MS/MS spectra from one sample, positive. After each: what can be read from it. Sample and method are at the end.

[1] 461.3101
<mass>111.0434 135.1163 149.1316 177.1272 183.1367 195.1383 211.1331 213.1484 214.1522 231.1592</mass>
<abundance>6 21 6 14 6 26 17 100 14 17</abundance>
<ann>"C6H7O2+" "C10H15+" "C11H17+" "C12H17O+" "C11H19O2+" "" "" "C12H21O3+" "" ""</ann>
-> Ion formula C24H45O8+; adduct and structure open. Elutes at 5.8 min.

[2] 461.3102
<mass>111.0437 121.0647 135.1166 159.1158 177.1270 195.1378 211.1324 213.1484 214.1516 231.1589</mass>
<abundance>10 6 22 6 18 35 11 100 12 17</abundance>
<ann>"C6H7O2+" "C8H9O+" "C10H15+" "C12H15+" "C12H17O+" "C12H19O2+" "C12H19O3+" "C12H21O3+" "" "C12H23O4+"</ann>
-> Ion formula C24H45O8+; adduct and structure open. Elutes at 5.9 min.

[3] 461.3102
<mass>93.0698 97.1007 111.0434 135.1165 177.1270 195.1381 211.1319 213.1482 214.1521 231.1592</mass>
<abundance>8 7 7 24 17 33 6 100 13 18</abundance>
<ann>"C7H9+" "C7H13+" "C6H7O2+" "C10H15+" "C12H17O+" "C12H19O2+" "C12H19O3+" "C12H21O3+" "" ""</ann>
-> Ion formula C24H45O8+; adduct and structure open. Elutes at 5.9 min.

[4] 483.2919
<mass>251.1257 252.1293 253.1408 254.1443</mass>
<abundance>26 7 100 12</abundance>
<ann>"C14H19O4+" "" "C12H22NaO4+" ""</ann>
-> Ion formula C24H44NaO8+; adduct and structure open. Elutes at 5.9 min.

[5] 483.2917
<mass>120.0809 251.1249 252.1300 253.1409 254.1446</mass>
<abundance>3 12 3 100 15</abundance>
<ann>"" "C12H20NaO4+" "" "C12H22NaO4+" ""</ann>
-> Ion formula C24H44NaO8+; adduct and structure open. Elutes at 5.9 min.

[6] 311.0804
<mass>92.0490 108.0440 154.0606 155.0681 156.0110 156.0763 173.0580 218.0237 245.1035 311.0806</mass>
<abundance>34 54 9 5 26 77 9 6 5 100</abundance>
<ann>"C6H6N+" "C6H6NO+" "C6H8N3O2+" "" "C6H6NO2S+" "C6H10N3O2+" "" "" "" "C12H15N4O4S+ precursor"</ann>
-> Level 2: Sulfadimethoxine | C12H14N4O4S | [M+H]+ | COc1cc(NS(=O)(=O)c2ccc(N)cc2)nc(OC)n1 Ambiguous: Sulfadoxine (COc1ncnc(NS(=O)(=O)c2ccc(N)cc2)c1OC) fits too. Belongs to Benzene and substituted derivatives. Elutes at 6.0 min.

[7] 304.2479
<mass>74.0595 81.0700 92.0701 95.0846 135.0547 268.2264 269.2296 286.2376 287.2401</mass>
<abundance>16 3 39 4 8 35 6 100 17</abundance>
<ann>"C3H8NO+" "" "C3H10NO2+" "C7H11+" "" "C16H30NO2+ (2 H2O lost)" "" "C16H32NO3+ (H2O lost)" ""</ann>
-> Ion C16H34NO4+, likely [M+H]+ of C16H33NO4; structure open. Elutes at 6.7 min.

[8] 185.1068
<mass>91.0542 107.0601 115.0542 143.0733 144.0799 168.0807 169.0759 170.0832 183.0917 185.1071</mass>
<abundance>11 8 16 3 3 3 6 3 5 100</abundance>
<ann>"C7H7+ (C5H6N2 lost)" "C6H7N2+ (C6H6 lost)" "C9H7+ (C3H6N2 lost)" "C10H9N+•" "C10H10N+ (C2H3N lost)" "C12H10N+ (NH3 lost)" "C11H9N2+ (CH4 lost)" "C11H10N2+•" "" "C12H13N2+ precursor"</ann>
-> Ion C12H13N2+, likely [M+H]+ of C12H12N2; structure open. Elutes at 6.8 min.
Possible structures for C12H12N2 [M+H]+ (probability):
2-benzyl-5-methylpyrazine, Cc1cnc(Cc2ccccc2)cn1 0.20
2-benzyl-3-methylpyrazine, Cc1nccnc1Cc1ccccc1 0.16
2-benzyl-6-methylpyrazine, Cc1cncc(Cc2ccccc2)n1 0.03
none of these 0.61

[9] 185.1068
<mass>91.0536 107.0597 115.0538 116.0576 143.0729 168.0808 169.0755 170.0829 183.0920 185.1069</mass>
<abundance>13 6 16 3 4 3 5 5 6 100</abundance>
<ann>"C7H7+ (C5H6N2 lost)" "C6H7N2+ (C6H6 lost)" "C9H7+ (C3H6N2 lost)" "" "C10H9N+•" "C12H10N+ (NH3 lost)" "C11H9N2+ (CH4 lost)" "C11H10N2+•" "" "C12H13N2+ precursor"</ann>
-> Ion C12H13N2+, likely [M+H]+ of C12H12N2; structure open. Elutes at 6.8 min.
Possible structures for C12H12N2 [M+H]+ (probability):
2-benzyl-5-methylpyrazine, Cc1cnc(Cc2ccccc2)cn1 0.20
2-benzyl-3-methylpyrazine, Cc1nccnc1Cc1ccccc1 0.16
2-benzyl-6-methylpyrazine, Cc1cncc(Cc2ccccc2)n1 0.03
none of these 0.61

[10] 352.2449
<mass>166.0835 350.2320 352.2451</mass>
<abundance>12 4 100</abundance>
<ann>"C7H13NNaO2+" "" "C18H35NNaO4+ precursor"</ann>
-> Ion formula C18H35NNaO4+; adduct and structure open. This ion alone may not settle the call. Elutes at 6.8 min.

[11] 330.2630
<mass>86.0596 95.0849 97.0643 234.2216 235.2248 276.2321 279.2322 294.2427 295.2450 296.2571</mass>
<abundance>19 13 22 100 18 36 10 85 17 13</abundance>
<ann>"C4H8NO+" "C7H11+" "C6H9O+" "C16H28N+ (C2H8O4 lost)" "" "C18H30NO+ (3 H2O lost)" "" "C18H32NO2+ (2 H2O lost)" "" ""</ann>
-> Ion formula C18H36NO4+; adduct and structure open. Elutes at 6.8 min.

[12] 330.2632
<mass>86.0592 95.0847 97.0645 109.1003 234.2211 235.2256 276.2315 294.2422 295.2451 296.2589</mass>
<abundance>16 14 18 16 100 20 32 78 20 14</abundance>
<ann>"C4H8NO+" "C7H11+" "C6H9O+" "C8H13+" "C16H28N+ (C2H8O4 lost)" "" "C18H30NO+ (3 H2O lost)" "C18H32NO2+ (2 H2O lost)" "" ""</ann>
-> Ion formula C18H36NO4+; adduct and structure open. Elutes at 6.8 min.

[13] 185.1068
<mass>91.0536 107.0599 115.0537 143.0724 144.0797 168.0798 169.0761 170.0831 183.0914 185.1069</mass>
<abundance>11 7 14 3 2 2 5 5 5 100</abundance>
<ann>"C7H7+ (C5H6N2 lost)" "C6H7N2+ (C6H6 lost)" "C9H7+ (C3H6N2 lost)" "C10H9N+•" "C10H10N+ (C2H3N lost)" "C12H10N+ (NH3 lost)" "C11H9N2+ (CH4 lost)" "C11H10N2+•" "" "C12H13N2+ precursor"</ann>
-> Ion C12H13N2+, likely [M+H]+ of C12H12N2; structure open. Elutes at 6.9 min.
Possible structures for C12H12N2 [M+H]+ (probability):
2-benzyl-5-methylpyrazine, Cc1cnc(Cc2ccccc2)cn1 0.20
2-benzyl-3-methylpyrazine, Cc1nccnc1Cc1ccccc1 0.16
2-benzyl-6-methylpyrazine, Cc1cncc(Cc2ccccc2)n1 0.03
none of these 0.61

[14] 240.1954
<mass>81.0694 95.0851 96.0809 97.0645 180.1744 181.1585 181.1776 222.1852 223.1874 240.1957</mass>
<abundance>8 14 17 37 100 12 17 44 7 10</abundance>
<ann>"C6H9+" "C7H11+" "C6H10N+" "C6H9O+" "C12H22N+ (C2H4O2 lost)" "C12H21O+ (C2H5NO lost)" "" "C14H24NO+ (H2O lost)" "" "C14H26NO2+ precursor"</ann>
-> Ion formula C14H26NO2+; adduct and structure open. Elutes at 7.0 min.

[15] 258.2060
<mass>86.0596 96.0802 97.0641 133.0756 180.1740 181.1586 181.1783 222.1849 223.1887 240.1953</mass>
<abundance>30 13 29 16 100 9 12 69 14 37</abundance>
<ann>"C4H8NO+" "C6H10N+" "C6H9O+" "" "C12H22N+ (C2H6O3 lost)" "C12H21O+ (C2H7NO2 lost)" "" "C14H24NO+ (2 H2O lost)" "" "C14H26NO2+ (H2O lost)"</ann>
-> [M+H]+ of Cer 14:1;O2, C14H27NO3. Elutes at 7.0 min.

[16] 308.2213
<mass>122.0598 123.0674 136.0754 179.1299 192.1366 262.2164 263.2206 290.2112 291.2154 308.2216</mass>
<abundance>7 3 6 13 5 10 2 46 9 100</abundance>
<ann>"C7H8NO+" "" "C8H10NO+" "C11H17NO+•" "C12H18NO+" "C17H28NO+ (CH2O2 lost)" "" "C18H28NO2+ (H2O lost)" "" "C18H30NO3+ precursor"</ann>
-> Ion C18H30NO3+, likely [M+H]+ of C18H29NO3; structure open. Class: Pyridines and derivatives. Elutes at 7.0 min.

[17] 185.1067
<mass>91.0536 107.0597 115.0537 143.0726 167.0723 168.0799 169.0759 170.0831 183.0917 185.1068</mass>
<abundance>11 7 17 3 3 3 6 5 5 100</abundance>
<ann>"C7H7+ (C5H6N2 lost)" "C6H7N2+ (C6H6 lost)" "C9H7+ (C3H6N2 lost)" "C10H9N+•" "C12H9N+•" "C12H10N+ (NH3 lost)" "C11H9N2+ (CH4 lost)" "C11H10N2+•" "" "C12H13N2+ precursor"</ann>
-> Ion C12H13N2+, likely [M+H]+ of C12H12N2; structure open. Elutes at 7.0 min.
Possible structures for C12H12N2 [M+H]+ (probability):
2-benzyl-5-methylpyrazine, Cc1cnc(Cc2ccccc2)cn1 0.20
2-benzyl-3-methylpyrazine, Cc1nccnc1Cc1ccccc1 0.16
2-benzyl-6-methylpyrazine, Cc1cncc(Cc2ccccc2)n1 0.03
none of these 0.61

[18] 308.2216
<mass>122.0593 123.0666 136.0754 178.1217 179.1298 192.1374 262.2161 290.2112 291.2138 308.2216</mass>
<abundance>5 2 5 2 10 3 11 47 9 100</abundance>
<ann>"C7H8NO+" "" "C8H10NO+" "C11H16NO+" "C11H17NO+•" "C12H18NO+" "C17H28NO+ (CH2O2 lost)" "C18H28NO2+ (H2O lost)" "" "C18H30NO3+ precursor"</ann>
-> Ion C18H30NO3+, likely [M+H]+ of C18H29NO3; structure open. Class: Pyridines and derivatives. Elutes at 7.0 min.

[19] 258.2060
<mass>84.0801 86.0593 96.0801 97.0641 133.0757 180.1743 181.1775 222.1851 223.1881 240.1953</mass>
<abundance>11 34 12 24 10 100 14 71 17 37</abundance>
<ann>"C5H10N+" "C4H8NO+" "C6H10N+" "C6H9O+" "" "C12H22N+ (C2H6O3 lost)" "" "C14H24NO+ (2 H2O lost)" "" "C14H26NO2+ (H2O lost)"</ann>
-> [M+H]+ of Cer 14:1;O2, C14H27NO3. Elutes at 7.0 min.

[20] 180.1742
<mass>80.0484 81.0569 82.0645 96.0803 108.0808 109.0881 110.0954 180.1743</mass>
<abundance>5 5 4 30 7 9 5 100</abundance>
<ann>"C5H6N+" "" "C5H8N+ (C7H14 lost)" "C6H10N+ (C6H12 lost)" "C7H10N+ (C5H12 lost)" "" "C7H12N+ (C5H10 lost)" "C12H22N+ precursor"</ann>
-> Ion formula C12H22N+; adduct and structure open. Elutes at 7.0 min.

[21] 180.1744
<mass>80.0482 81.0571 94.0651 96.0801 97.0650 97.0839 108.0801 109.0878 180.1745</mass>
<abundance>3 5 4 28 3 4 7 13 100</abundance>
<ann>"C5H6N+" "" "C6H8N+ (C6H14 lost)" "C6H10N+ (C6H12 lost)" "" "" "C7H10N+ (C5H12 lost)" "" "C12H22N+ precursor"</ann>
-> Ion formula C12H22N+; adduct and structure open. Elutes at 7.0 min.

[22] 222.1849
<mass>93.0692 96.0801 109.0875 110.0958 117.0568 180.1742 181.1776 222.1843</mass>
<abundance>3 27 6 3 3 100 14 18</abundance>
<ann>"" "C6H10N+" "" "" "" "C12H22N+ (C2H2O lost)" "" "C14H24NO+ precursor"</ann>
-> Ion formula C14H24NO+; adduct and structure open. Elutes at 7.0 min.

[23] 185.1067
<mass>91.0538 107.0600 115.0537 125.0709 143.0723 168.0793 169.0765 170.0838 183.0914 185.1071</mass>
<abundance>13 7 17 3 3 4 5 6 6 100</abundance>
<ann>"C7H7+ (C5H6N2 lost)" "C6H7N2+ (C6H6 lost)" "C9H7+ (C3H6N2 lost)" "" "C10H9N+•" "C12H10N+ (NH3 lost)" "" "C11H10N2+•" "" "C12H13N2+ precursor"</ann>
-> Ion C12H13N2+, likely [M+H]+ of C12H12N2; structure open. Elutes at 7.1 min.
Possible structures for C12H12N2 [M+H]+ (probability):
2-benzyl-5-methylpyrazine, Cc1cnc(Cc2ccccc2)cn1 0.20
2-benzyl-3-methylpyrazine, Cc1nccnc1Cc1ccccc1 0.16
2-benzyl-6-methylpyrazine, Cc1cncc(Cc2ccccc2)n1 0.03
none of these 0.61

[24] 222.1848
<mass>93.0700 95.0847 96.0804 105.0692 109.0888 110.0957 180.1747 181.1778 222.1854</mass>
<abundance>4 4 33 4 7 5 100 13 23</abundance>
<ann>"C7H9+" "" "C6H10N+" "" "" "C7H12N+" "C12H22N+ (C2H2O lost)" "" "C14H24NO+ precursor"</ann>
-> Ion formula C14H24NO+; adduct and structure open. Elutes at 7.1 min.

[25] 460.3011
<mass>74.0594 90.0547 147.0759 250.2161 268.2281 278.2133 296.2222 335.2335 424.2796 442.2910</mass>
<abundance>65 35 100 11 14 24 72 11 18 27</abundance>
<ann>"C3H8NO+" "C3H8NO2+" "C5H11N2O3+" "C16H28NO+" "" "" "C20H28N2+•" "" "C22H38N3O5+ (2 H2O lost)" "C22H40N3O6+ (H2O lost)"</ann>
-> Ion C22H42N3O7+, likely [M+H]+ of C22H41N3O7; structure open. Elutes at 7.1 min.
Possible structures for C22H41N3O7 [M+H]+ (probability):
CCCCCCCCCCC(O)CC(=O)NC(C(=O)NCC(=O)NC(C)C(=O)O)C(C)O (in silico) 0.21
none of these 0.79

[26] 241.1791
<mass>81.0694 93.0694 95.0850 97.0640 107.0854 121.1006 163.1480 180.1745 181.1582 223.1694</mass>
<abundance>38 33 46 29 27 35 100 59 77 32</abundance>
<ann>"C6H9+" "C7H9+" "C7H11+" "C6H9O+" "C8H11+" "C9H13+" "C12H19+ (C2H6O3 lost)" "" "C12H21O+ (C2H4O2 lost)" ""</ann>
-> Ion formula C14H25O3+; adduct and structure open. Elutes at 7.2 min.

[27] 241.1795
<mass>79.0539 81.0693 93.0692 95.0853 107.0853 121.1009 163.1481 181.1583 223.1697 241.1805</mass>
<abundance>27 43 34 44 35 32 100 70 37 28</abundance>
<ann>"C6H7+" "C6H9+" "C7H9+" "C7H11+" "C8H11+" "C9H13+" "C12H19+ (C2H6O3 lost)" "C12H21O+ (C2H4O2 lost)" "" "C14H25O3+ precursor"</ann>
-> Ion formula C14H25O3+; adduct and structure open. Elutes at 7.2 min.

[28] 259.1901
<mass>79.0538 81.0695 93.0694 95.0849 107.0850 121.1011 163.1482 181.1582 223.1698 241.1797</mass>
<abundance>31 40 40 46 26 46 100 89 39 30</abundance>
<ann>"C6H7+" "C6H9+" "C7H9+" "C7H11+" "C8H11+" "C9H13+" "C12H19+ (C2H8O4 lost)" "C12H21O+ (C2H6O3 lost)" "" "C14H25O3+ (H2O lost)"</ann>
-> Ion C14H27O4+, likely [M+H]+ of C14H26O4; structure open. Elutes at 7.2 min.

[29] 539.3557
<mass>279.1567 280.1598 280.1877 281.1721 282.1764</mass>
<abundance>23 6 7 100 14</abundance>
<ann>"C16H23O4+" "" "" "C14H26NaO4+" ""</ann>
-> Ion formula C28H52NaO8+; adduct and structure open. Elutes at 7.2 min.

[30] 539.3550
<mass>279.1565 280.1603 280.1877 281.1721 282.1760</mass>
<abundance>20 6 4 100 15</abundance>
<ann>"C14H24NaO4+" "" "" "C14H26NaO4+" ""</ann>
-> Ion formula C28H52NaO8+; adduct and structure open. Elutes at 7.2 min.

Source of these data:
Instrument: impact II
Sample: method: positive mode, impact II; run type: blank
Study: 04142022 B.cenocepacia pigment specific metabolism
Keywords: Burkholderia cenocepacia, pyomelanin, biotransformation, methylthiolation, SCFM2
